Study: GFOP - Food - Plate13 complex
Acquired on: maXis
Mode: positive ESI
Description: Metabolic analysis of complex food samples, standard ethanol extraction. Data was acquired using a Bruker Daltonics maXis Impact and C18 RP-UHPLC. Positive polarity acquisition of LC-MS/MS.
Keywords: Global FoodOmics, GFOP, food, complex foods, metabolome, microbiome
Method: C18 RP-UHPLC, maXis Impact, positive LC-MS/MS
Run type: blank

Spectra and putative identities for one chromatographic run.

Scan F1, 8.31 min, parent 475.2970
419.2417 5
364.1766 22
363.1729 77 C20H28O4P+
308.1140 12
307.1093 100 C16H20O4P+
252.0517 12
251.0466 83 C12H12O4P+
Annotation: C28H44O4P+; most likely C28H43O4P as [M+H]+. No structure assigned. Class: Organic phosphoric acids and derivatives. Estimated probability 0.90.
Chance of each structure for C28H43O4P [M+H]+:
- bis(2,4-ditert-butylphenyl) hydrogen phosphate, CC(C)(C)c1ccc(OP(=O)(O)Oc2ccc(C(C)(C)C)cc2C(C)(C)C)c(C(C)(C)C)c1 (30%)
- bis(2,6-ditert-butylphenyl) hydrogen phosphate, CC(C)(C)c1cccc(C(C)(C)C)c1OP(=O)(O)Oc1c(C(C)(C)C)cccc1C(C)(C)C (7%)
- CC(C)(C)CC(C)(C)c1ccc(OP(=O)(O)Oc2ccc(C(C)(C)CC(C)(C)C)cc2)cc1 (4%)
- bis(3,5-ditert-butylphenyl) hydrogen phosphate, CC(C)(C)c1cc(OP(=O)(O)Oc2cc(C(C)(C)C)cc(C(C)(C)C)c2)cc(C(C)(C)C)c1 (3%)
- something else (56%)

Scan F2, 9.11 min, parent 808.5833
808.5824 45 precursor
751.5223 6 C41H77NaO8P+ (C3H7N lost)
750.5109 11
749.5083 24 C41H75NaO8P+ (C3H9N lost)
669.6196 5
627.5304 6
626.5203 10
625.5152 22
605.5540 6
603.5369 9 C39H71O4+
185.0768 10
184.0740 100
146.9812 25 C2H5NaO4P+
86.0965 5
Annotation: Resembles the [M+Na]+ spectrum of PC 36:1 (m/z 810.5983); the precursor differs by -H2. That gives C44H84NO8P ([M+Na]+). The formula is firmer than the structure.

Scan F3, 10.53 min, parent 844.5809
844.5804 100 precursor
795.5453 3
737.4906 2
679.4568 3
659.5957 7 C43H79O4+
622.4149 2 C39H59O4P+•
563.3782 3
505.3318 3
447.2942 5
389.2543 2
331.2301 2 C24H29N+•
244.1642 3
184.0740 7 C5H15NO4P+
117.0915 3 C6H13O2+
Annotation: Precursor ion composition C49H83NO8P+; no structure assigned.

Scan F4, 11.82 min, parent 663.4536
663.4547 17 precursor
609.3922 5
608.3979 17 C38H57O4P+•
607.3930 34 C38H56O4P+ (C4H8 lost)
552.3358 26 C34H49O4P+•
551.3287 63 C34H48O4P+
496.2735 35 C30H41O4P+•
495.2670 100 C30H40O4P+
440.2058 11
439.2039 24 C26H32O4P+
389.2462 6
Annotation: Putatively Tris(2,4-di-tert-butylphenyl)phosphate (C42H63O4P, [M+H]+): C(C)(C)(C)c1cc(C(C)(C)C)ccc1OP(=O)(Oc1ccc(C(C)(C)C)cc1C(C)(C)C)Oc1ccc(C(C)(C)C)cc1C(C)(C)C Regioisomers cannot be ruled out by MS2. Class: Organic acids and derivatives / Organic phosphoric acids and derivatives.
